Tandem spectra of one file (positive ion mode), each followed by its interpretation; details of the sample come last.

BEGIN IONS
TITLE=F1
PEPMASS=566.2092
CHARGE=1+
81.0341 12 C5H5O+
84.0814 9
85.0292 41 C4H5O2+
91.0550 32 C7H7+
97.0291 20 C5H5O2+
101.0241 35 C4H5O3+
107.0498 100 C7H7O+
109.0290 15 C6H5O2+
119.0346 22 C4H7O4+
127.0395 25 C6H7O3+
145.0498 12 C6H9O4+
161.0599 15 C10H9O2+
179.0710 14 C10H11O3+
263.0769 19 C10H15O8+
END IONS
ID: Composition C23H36NO15+; not identified further. (p = 0.99). RT 373 s.

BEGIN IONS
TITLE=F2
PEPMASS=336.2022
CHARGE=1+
72.0804 18 C4H10N+
120.0813 33 C8H10N+
168.1388 14 C10H18NO+ (loss of C5H12O6)
174.1497 7 C9H20NO2+ (loss of C6H10O5)
186.1495 19 C10H20NO2+ (loss of C5H10O5)
219.1494 9
247.1448 10
252.1603 14 C14H22NO3+ (loss of CH8O4)
264.1599 8
282.1707 11 C15H24NO4+ (loss of 3 H2O)
300.1811 30
318.1920 100 C15H28NO6+ (loss of H2O)
319.1957 20
336.2025 72 precursor
END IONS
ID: C15H30NO7+; most likely C15H29NO7 as [M+H]+. No structure assigned. (p = 0.98). RT 379 s.

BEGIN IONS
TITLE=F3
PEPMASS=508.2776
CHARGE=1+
72.0816 38 C4H10N+
86.0972 43 C5H12N+
91.0549 4 C7H7+
119.0496 5 C8H7O+
133.0613 19 C4H9N2O3+
136.0762 100 C8H10NO+
137.0797 8
185.1655 19 C10H21N2O+
213.1602 17 C11H21N2O2+
279.0985 6 C13H15N2O5+
296.1251 48 C13H18N3O5+
297.1282 8
376.2240 11
508.2781 19 precursor
END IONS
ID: C24H38N5O7+; most likely C24H37N5O7 as [M+H]+. No structure assigned. Likely class: Polypeptides. (p = 1.00). RT 381 s.

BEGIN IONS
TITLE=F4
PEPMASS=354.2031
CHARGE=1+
58.0661 12 C3H8N+
84.0815 10 C5H10N+
100.0764 15 C5H10NO+
107.0499 9 C7H7O+
117.1029 16 C5H13N2O+
118.0868 9 C5H12NO2+
146.0970 5 C10H12N+
148.1126 6 C10H14N+
150.0555 5 C8H8NO2+
163.1234 9 C10H15N2+ (loss of C7H13NO5)
308.1976 8 C16H26N3O3+ (loss of CH2O2)
336.1927 18 C17H26N3O4+ (loss of H2O)
337.1952 4
354.2039 100 precursor
END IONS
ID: Ion C17H28N3O5+; neutral C17H27N3O5, RDBE 6; structure open. RT 387 s.

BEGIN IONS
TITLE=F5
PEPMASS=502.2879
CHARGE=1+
70.0660 12 C4H8N+
72.0817 21 C4H10N+
86.0972 100 C5H12N+
87.1004 15
107.0497 8 C7H7O+
148.0611 15 C5H10NO4+
185.1653 8 C10H21N2O+
199.1808 17 C11H23N2O+
205.0829 9 C7H13N2O5+
215.1393 7
227.1764 11 C12H23N2O2+
276.1199 15 C10H18N3O6+
298.2140 7 C15H28N3O3+
502.2865 23 precursor
END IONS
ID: C22H40N5O8+; most likely C22H39N5O8 as [M+H]+. No structure assigned. Likely class: Polypeptides. (p = 0.98). RT 396 s.

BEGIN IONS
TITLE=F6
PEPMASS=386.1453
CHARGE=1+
80.0502 12 C5H6N+
91.0550 12 C7H7+
97.0292 39 C5H5O2+
98.0608 17 C5H8NO+
108.0451 100 C6H6NO+
117.0704 10 C9H9+
126.0555 67 C6H8NO2+
144.0661 24 C6H10NO3+
145.0652 11 C10H9O+
350.1245 67 C17H20NO7+ (loss of 2 H2O)
351.1279 14
368.1350 41 C17H22NO8+ (loss of H2O)
369.1386 12
386.1438 19 precursor
END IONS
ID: C17H24NO9+; most likely C17H23NO9 as [M+H]+. No structure assigned. (p = 0.96). RT 391 s.

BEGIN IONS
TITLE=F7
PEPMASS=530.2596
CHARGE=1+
70.0658 3 C4H8N+
86.0972 4 C5H12N+
155.0432 5 C4H8N2NaO3+
164.0687 2 C7H11NNaO2+
204.0636 4
253.1531 6
370.2119 16 C19H29N3NaO3+ (loss of C5H8N2O4)
371.2149 3
416.2168 9
441.2486 31 C22H34N4NaO4+ (loss of C2H3NO3)
442.2514 10
513.2340 10 C24H34N4NaO7+ (loss of NH3)
514.2370 3
530.2603 100 precursor
END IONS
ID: C24H37N5NaO7+; most likely C24H37N5O7 as [M+Na]+. No structure assigned. Likely class: Polypeptides. (p = 1.00). RT 381 s.

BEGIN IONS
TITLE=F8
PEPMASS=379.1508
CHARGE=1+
84.0452 6 C4H6NO+
88.0401 7 C3H6NO2+
143.0734 8
144.0813 100 C10H10N+
145.0848 13
156.0664 5 C7H10NO3+
157.0765 36 C10H9N2+
172.0611 10 C7H10NO4+
182.0455 8 C8H8NO4+ (loss of C10H15NO3)
218.0666 18 C8H12NO6+ (loss of C10H11NO)
273.1116 27
361.1404 40 C18H21N2O6+ (loss of H2O)
362.1441 10
379.1514 24 precursor
END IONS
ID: C18H23N2O7+; most likely C18H22N2O7 as [M+H]+. No structure assigned. Likely class: Indoles and derivatives. (p = 0.97). RT 391 s.
Possible structures for C18H22N2O7 [M+H]+ (probability): O=C(CN1Cc2[nH]c3ccccc3c2CC1C(=O)O)C(O)C(O)C(O)CO (in silico): 0.06; O=C(O)C1Cc2c([nH]c3ccccc23)CN1CC1(O)OC(CO)C(O)C1O (in silico): 0.04; something else: 0.90

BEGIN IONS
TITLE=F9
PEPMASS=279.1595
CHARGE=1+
57.0708 13 C4H9+
70.0660 9
121.0653 11 C8H9O+ (loss of C8H14O3)
143.0820 4
146.0448 5
149.0238 100 C8H5O3+ (loss of C8H18O)
150.0271 13
166.0865 7
234.1127 4
262.1092 6
END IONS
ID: C16H23O4+; most likely C16H22O4 as [M+H]+. No structure assigned. Likely class: Benzene and substituted derivatives. (p = 0.90). RT 374 s.
Possible structures for C16H22O4 [M+H]+ (probability): Dibutyl phthalate, CCCCOC(=O)c1ccccc1C(=O)OCCCC: 0.30; Diisobutyl phthalate, CC(C)COC(=O)c1ccccc1C(=O)OCC(C)C: 0.09; something else: 0.61

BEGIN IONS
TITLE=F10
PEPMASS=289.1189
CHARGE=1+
134.0970 7 C9H12N+ (loss of C6H5NO4)
135.0445 11 C8H7O2+ (loss of C7H10N2O2)
184.0761 4 C12H10NO+ (loss of C3H7NO3)
201.1024 14 C12H13N2O+ (loss of C3H4O3)
214.0864 7
226.0871 4 C14H12NO2+ (loss of CH5NO2)
235.1334 4
242.0817 23 C14H12NO3+ (loss of CH5NO)
243.0876 5
243.1134 96 C14H15N2O2+ (loss of CH2O2)
244.1175 15
271.1083 15 C15H15N2O3+ (loss of H2O)
289.1192 100 precursor
END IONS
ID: C15H17N2O4+; most likely C15H16N2O4 as [M+H]+. No structure assigned. (p = 0.94). RT 372 s.
Possible structures for C15H16N2O4 [M+H]+ (probability): C=C1C2=C(C(=O)C(C)=C(OC)C2=O)N2CC3C(N3C)C12O: 0.06; O=C1CNC2(O)C3Cc4ccc(O)c5c4C2(CCN3)C1O5: 0.04; something else: 0.90

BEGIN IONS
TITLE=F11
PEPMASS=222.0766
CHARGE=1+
67.0551 11 C5H7+ (loss of C6H5NO4)
69.0343 6 C4H5O+ (loss of C7H7NO3)
86.0609 4 C4H8NO+ (loss of C7H4O3)
95.0499 38 C6H7O+ (loss of C5H5NO3)
129.1392 29
151.0395 6 C8H7O3+ (loss of C3H5NO)
176.0712 13 C10H10NO2+ (loss of CH2O2)
194.0818 100 C10H12NO3+ (loss of CO)
195.0853 17
206.0456 5 C10H8NO4+ (loss of CH4)
222.0769 14 precursor
END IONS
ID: C11H12NO4+; most likely C11H11NO4 as [M+H]+. No structure assigned. (p = 0.83). RT 390 s.

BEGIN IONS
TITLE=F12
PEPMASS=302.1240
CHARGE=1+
85.0292 85 C4H5O2+
97.0292 38 C5H5O2+
107.0498 14 C7H7O+ (loss of C6H13NO6)
109.0290 16 C6H5O2+ (loss of C7H15NO5)
127.0395 23 C6H7O3+ (loss of C7H13NO4)
136.0761 15 C8H10NO+ (loss of C5H10O6)
140.0710 47 C7H10NO2+ (loss of C6H10O5)
145.0499 16 C6H9O4+ (loss of C7H11NO3)
152.0710 17 C8H10NO2+ (loss of C5H10O5)
164.0711 24 C9H10NO2+ (loss of C4H10O5)
178.0868 18 C10H12NO2+ (loss of C3H8O5)
182.0818 100 C9H12NO3+ (loss of C4H8O4)
197.0386 12
206.0818 41 C11H12NO3+ (loss of C2H8O4)
END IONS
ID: Composition C13H20NO7+; not identified further. (p = 0.99). RT 388 s.

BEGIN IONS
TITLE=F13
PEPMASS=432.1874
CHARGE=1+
69.0341 8 C4H5O+
70.0661 9
72.0815 22
81.0342 22 C5H5O+
85.0291 25 C4H5O2+
86.0971 33
107.0498 100 C7H7O+
108.0528 6
109.0288 27 C6H5O2+
110.0718 6
127.0391 34 C6H7O3+
187.0606 21 C8H11O5+
253.1092 7 C13H17O5+ (loss of C6H13NO5)
432.1844 43 precursor
END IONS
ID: Composition C19H30NO10+; not identified further. (p = 1.00). RT 379 s.

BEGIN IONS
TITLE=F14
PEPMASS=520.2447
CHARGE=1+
70.0660 15 C4H8N+
86.0972 97 C5H12N+
102.0556 26 C4H8NO2+
104.0535 16 C4H10NS+
141.0664 14 C6H9N2O2+
150.0588 34 C5H12NO2S+
157.1341 25 C8H17N2O+
159.0771 18 C6H11N2O3+
185.1291 24 C9H17N2O2+
187.0720 24 C7H11N2O4+
271.0973 100
336.1235 16 C12H22N3O6S+ (loss of C9H16N2O2)
371.1942 32 C16H27N4O6+ (loss of C5H11NO2S)
520.2454 64 precursor
END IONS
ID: C21H38N5O8S+; most likely C21H37N5O8S as [M+H]+. No structure assigned. Likely class: Polypeptides. (p = 0.99). RT 389 s.

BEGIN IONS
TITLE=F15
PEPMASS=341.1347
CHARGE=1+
69.0343 21 C4H5O+
85.0292 100 C4H5O2+
97.0291 18 C5H5O2+
107.0500 33 C7H7O+
127.0398 38 C6H7O3+
137.0601 42 C8H9O2+
145.0499 40 C6H9O4+ (loss of C9H12N2O3)
163.0607 99 C6H11O5+ (loss of C9H10N2O2)
177.0549 18 C10H9O3+ (loss of C5H12N2O4)
187.0758 19 C12H11O2+ (loss of C3H10N2O5)
207.0768 29 C10H11N2O3+ (loss of C5H10O4)
236.0771 24 C8H14NO7+ (loss of C7H7N)
323.1260 35 C15H19N2O6+ (loss of H2O)
324.1465 28
END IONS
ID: Composition C15H21N2O7+; not identified further. (p = 0.91). RT 376 s.

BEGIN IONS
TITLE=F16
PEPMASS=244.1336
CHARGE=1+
107.0498 100 C7H7O+ (loss of C8H11NO)
108.0531 10
121.0654 56 C8H9O+ (loss of C7H9NO)
122.0687 6
138.0918 25 C8H12NO+ (loss of C7H6O)
227.1185 7
END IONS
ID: C15H18NO2+; most likely C15H17NO2 as [M+H]+. No structure assigned. (p = 0.99). RT 397 s.
Possible structures for C15H17NO2 [M+H]+ (probability): 4-[2-[(4-hydroxyphenyl)methylamino]ethyl]phenol, Oc1ccc(CCNCc2ccc(O)cc2)cc1: 0.22; something else: 0.78

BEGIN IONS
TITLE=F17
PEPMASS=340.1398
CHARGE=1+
70.0660 66 C4H8N+
96.0817 7 C6H10N+
110.0609 3 C6H8NO+
137.0602 7 C8H9O2+
142.0869 5 C7H12NO2+ (loss of C9H10O5)
176.0923 4 C7H14NO4+ (loss of C9H8O3)
179.0708 5 C10H11O3+ (loss of C6H11NO4)
181.0507 4 C9H9O4+ (loss of C7H13NO3)
182.0821 4 C9H12NO3+ (loss of C7H10O4)
188.0923 11 C8H14NO4+ (loss of C8H8O3)
212.0924 5 C10H14NO4+ (loss of C6H8O3)
322.1295 11 C16H20NO6+ (loss of H2O)
322.1665 6
340.1403 100 precursor
END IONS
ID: Composition C16H22NO7+; not identified further. (p = 0.94). RT 387 s.

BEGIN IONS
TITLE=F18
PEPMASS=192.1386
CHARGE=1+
58.0661 6 C3H8N+ (loss of C9H10O)
91.0550 13 C7H7+ (loss of C5H11NO)
95.0498 6 C6H7O+ (loss of C6H11N)
98.0608 10 C5H8NO+ (loss of C7H10)
105.0706 100 C8H9+ (loss of C4H9NO)
106.0738 8
107.0498 11 C7H7O+ (loss of C5H11N)
115.0548 6 C9H7+ (loss of C3H11NO)
119.0860 6 C9H11+ (loss of C3H7NO)
133.0654 66 C9H9O+ (loss of C3H9N)
133.1018 12 C10H13+ (loss of C2H5NO)
161.0603 54
175.0877 7
192.1388 41 precursor
END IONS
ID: Composition C12H18NO+; not identified further. (p = 0.99). RT 395 s.

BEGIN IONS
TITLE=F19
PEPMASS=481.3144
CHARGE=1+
72.0817 21 C4H10N+
86.0972 67 C5H12N+
110.0720 62 C5H8N3+
156.0773 100 C6H10N3O2+
157.0813 5
185.1655 21 C10H21N2O+
213.1604 8 C11H21N2O2+
269.1617 17 C12H21N4O3+
481.3153 84 precursor
END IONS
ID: C23H41N6O5+; most likely C23H40N6O5 as [M+H]+. No structure assigned. Likely class: Polypeptides. (p = 0.99). RT 378 s.

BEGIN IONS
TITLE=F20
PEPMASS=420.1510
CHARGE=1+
73.0293 15 C3H5O2+
85.0291 12 C4H5O2+
91.0550 32 C7H7+
112.0764 20
115.0395 27 C5H7O3+
117.0704 12 C9H9+
130.0868 51
133.0500 36 C5H9O4+
137.0602 100 C8H9O2+
145.0653 20 C10H9O+
179.0554 15 C6H11O6+
179.0709 17 C10H11O3+
352.1615 24
385.1138 32
END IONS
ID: Composition C17H26NO11+; not identified further. (p = 0.94). RT 395 s.

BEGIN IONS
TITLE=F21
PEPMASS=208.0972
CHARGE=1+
79.0550 27 C6H7+ (loss of C5H7NO3)
93.0706 36 C7H9+ (loss of C4H5NO3)
95.0499 59 C6H7O+ (loss of C5H7NO2)
107.0861 38 C8H11+ (loss of C3H3NO3)
109.0654 100 C7H9O+ (loss of C4H5NO2)
121.1017 37 C9H13+ (loss of C2HNO3)
133.1017 36 C10H13+ (loss of CHNO3)
135.0811 30 C9H11O+ (loss of C2H3NO2)
149.0966 78 C10H13O+ (loss of CHNO2)
153.0913 39 C9H13O2+ (loss of C2HNO)
190.0868 43 C11H12NO2+ (loss of H2O)
191.1050 30
191.1435 30
208.0973 51 precursor
END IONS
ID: Composition C11H14NO3+; not identified further. (p = 1.00). RT 398 s.

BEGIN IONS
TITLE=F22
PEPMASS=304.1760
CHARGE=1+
69.0342 20 C4H5O+
81.0341 27 C5H5O+
85.0292 37 C4H5O2+
107.0498 100 C7H7O+ (loss of C7H19NO5)
107.0862 81 C8H11+ (loss of C6H15NO6)
121.0654 22 C8H9O+ (loss of C6H17NO5)
122.0605 25
125.0966 21 C8H13O+ (loss of C6H13NO5)
127.0395 17 C6H7O3+ (loss of C8H19NO3)
137.0602 27 C8H9O2+ (loss of C6H17NO4)
143.1073 30 C8H15O2+ (loss of C6H11NO4)
251.1281 22
269.1375 20
287.1414 27
END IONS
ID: Composition C14H26NO6+; not identified further. (p = 0.98). RT 380 s.

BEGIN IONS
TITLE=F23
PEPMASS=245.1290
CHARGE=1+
86.0972 16 C5H12N+ (loss of C9H5NO2)
199.1237 46 C13H15N2+ (loss of CH2O2)
200.1276 9
227.1186 100 C14H15N2O+ (loss of H2O)
228.1221 19
245.1293 51 precursor
END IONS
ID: Composition C14H17N2O2+; not identified further. (p = 0.98). RT 388 s.

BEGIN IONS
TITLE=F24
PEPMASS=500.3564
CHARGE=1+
60.0565 5
70.0659 11 C4H8N+
72.0816 20 C4H10N+
86.0971 74 C5H12N+
87.1005 3
115.0873 4 C5H11N2O+
116.0712 7 C5H10NO2+
156.1136 9 C7H14N3O+
158.0929 8 C6H12N3O2+
175.1194 21 C6H15N4O2+
185.1654 22 C10H21N2O+
213.1602 10 C11H21N2O2+
271.1773 10 C12H23N4O3+
500.3570 100 precursor
END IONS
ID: Composition C23H46N7O5+; not identified further. Likely class: Polypeptides. (p = 0.99). RT 397 s.

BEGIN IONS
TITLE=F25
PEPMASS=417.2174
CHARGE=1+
70.0660 63 C4H8N+
86.0972 7 C5H12N+
104.0535 10 C4H10NS+
172.1160 11 C9H18NS+
173.0926 100 C7H13N2O3+
174.0964 7
217.1376 9 C10H21N2OS+
END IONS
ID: C18H33N4O5S+; most likely C18H32N4O5S as [M+H]+. No structure assigned. Likely class: Carboxylic acids and derivatives. (p = 0.99). RT 400 s.
Possible structures for C18H32N4O5S [M+H]+ (probability): CSCCC(N)C(=O)NC(CC(C)C)C(=O)N1CCCC1C(=O)NCC(=O)O (in silico): 0.09; CCC(C)C(NC(=O)C(N)CCSC)C(=O)N1CCCC1C(=O)NCC(=O)O (in silico): 0.05; something else: 0.86

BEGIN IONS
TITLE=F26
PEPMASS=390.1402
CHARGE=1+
70.0660 13
85.0292 5 C4H5O2+
107.0498 100 C7H7O+
108.0530 9
127.0396 4 C6H7O3+
141.1026 7
149.0238 18 C8H5O3+
169.0977 6
213.1240 6
284.0984 4 C9H18NO9+ (loss of C7H6O)
284.1612 10
END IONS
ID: C16H24NO10+; most likely C16H20O10 as [M+NH4]+. No structure assigned. (p = 0.96). RT 383 s.
Possible structures for C16H20O10 [M+NH4]+ (probability): O=C(O)CC(=O)OCC1OC(Oc2ccccc2CO)C(O)C(O)C1O (in silico): 0.14; something else: 0.86

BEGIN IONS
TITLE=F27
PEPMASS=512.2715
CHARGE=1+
85.0292 35 C4H5O2+
93.0706 71 C7H9+
95.0862 12 C7H11+
107.0862 22 C8H11+
109.1018 76 C8H13+
127.0395 10 C6H7O3+
135.1172 100 C10H15+
136.1206 10
145.0499 16 C6H9O4+
153.1278 69 C10H17O+
297.1704 48
298.1737 9
315.1811 12 C16H27O6+ (loss of C6H15NO6)
325.1138 9 C12H21O10+ (loss of C10H21NO2)
END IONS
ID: C22H42NO12+; most likely C22H38O12 as [M+NH4]+. No structure assigned. Likely class: Prenol lipids. (p = 0.96). RT 385 s.

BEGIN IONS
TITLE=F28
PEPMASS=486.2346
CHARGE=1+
70.0659 19
72.0816 11
86.0972 10
95.0500 15 C6H7O+
102.0922 10
107.0496 6 C7H7O+
123.0446 34 C7H7O2+
140.0473 7
155.0707 30 C8H11O3+
183.0658 100 C9H11O4+
184.0695 10
213.1241 9
243.0871 35 C11H15O6+
381.2153 6
END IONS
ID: C23H36NO10+; most likely C23H32O10 as [M+NH4]+. No structure assigned. (p = 1.00). RT 373 s.

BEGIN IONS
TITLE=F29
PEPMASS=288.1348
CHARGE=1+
91.0550 8 C7H7+ (loss of C8H11N3O3)
105.0706 14 C8H9+ (loss of C7H9N3O3)
107.0497 4 C7H7O+ (loss of C8H11N3O2)
110.0719 100 C5H8N3+ (loss of C10H10O3)
111.0752 5
120.0812 5 C8H10N+ (loss of C7H8N2O3)
156.0773 41 C6H10N3O2+ (loss of C9H8O)
242.1296 8 C14H16N3O+ (loss of CH2O2)
242.1755 6
288.1349 31 precursor
END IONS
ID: Composition C15H18N3O3+; not identified further. Likely class: Carboxylic acids and derivatives. (p = 0.99). RT 388 s.

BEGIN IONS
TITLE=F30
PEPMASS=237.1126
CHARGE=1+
79.0550 17 C6H7+ (loss of C7H10O4)
93.0706 35 C7H9+ (loss of C6H8O4)
103.0549 20 C8H7+ (loss of C5H10O4)
121.0653 17 C8H9O+ (loss of C5H8O3)
131.0497 100 C9H7O+ (loss of C4H10O3)
135.0813 17 C9H11O+ (loss of C4H6O3)
148.0523 90 C9H8O2+•
161.0600 18 C10H9O2+ (loss of C3H8O2)
163.0757 62 C10H11O2+ (loss of C3H6O2)
178.0861 25
192.0658 57
192.1022 23
219.1387 16
220.0978 30
END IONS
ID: C13H17O4+; most likely C13H16O4 as [M+H]+. No structure assigned. (p = 0.96). RT 396 s.

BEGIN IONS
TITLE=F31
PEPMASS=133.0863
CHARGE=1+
55.0552 11 C4H7+ (loss of C2H6O3)
59.0500 5 C3H7O+ (loss of C3H6O2)
73.0656 100 C4H9O+ (loss of C2H4O2)
74.0689 7
88.0765 4
91.0549 9
105.0705 33
106.0657 4
106.0738 5
116.0711 5
END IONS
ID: C6H13O3+; most likely C6H12O3 as [M+H]+. No structure assigned. (p = 0.97). RT 400 s.

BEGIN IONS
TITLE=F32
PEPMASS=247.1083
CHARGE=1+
81.0343 19 C5H5O+ (loss of C8H10N2O2)
85.0292 17 C4H5O2+ (loss of C9H10N2O)
86.0972 33
97.0291 17 C5H5O2+ (loss of C8H10N2O)
105.0706 15 C8H9+ (loss of C5H6N2O3)
109.0291 18 C6H5O2+ (loss of C7H10N2O)
127.0395 25 C6H7O3+ (loss of C7H8N2)
156.0812 100 C11H10N+ (loss of C2H5NO3)
157.0848 16
174.0919 22 C11H12NO+ (loss of C2H3NO2)
188.0712 13 C11H10NO2+ (loss of C2H5NO)
202.1078 12
230.0817 27 C13H12NO3+ (loss of NH3)
247.1084 24 precursor
END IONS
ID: C13H15N2O3+; most likely C13H14N2O3 as [M+H]+. No structure assigned. (p = 0.93). RT 373 s.

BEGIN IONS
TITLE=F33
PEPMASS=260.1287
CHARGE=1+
107.0497 9 C7H7O+ (loss of C8H11NO2)
120.0815 6 C8H10N+ (loss of C7H8O3)
148.0762 23 C9H10NO+ (loss of C6H8O2)
166.0868 100 C9H12NO2+ (loss of C6H6O)
167.0902 13
214.1233 76 C14H16NO+ (loss of CH2O2)
215.1268 15
260.1287 73 precursor
END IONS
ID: C15H18NO3+; most likely C15H17NO3 as [M+H]+. No structure assigned. (p = 0.93). RT 372 s.

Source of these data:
Sample origin: Cyrtopodium glutiniferum
Mass spectrometer: Q Exactive Plus
Preparation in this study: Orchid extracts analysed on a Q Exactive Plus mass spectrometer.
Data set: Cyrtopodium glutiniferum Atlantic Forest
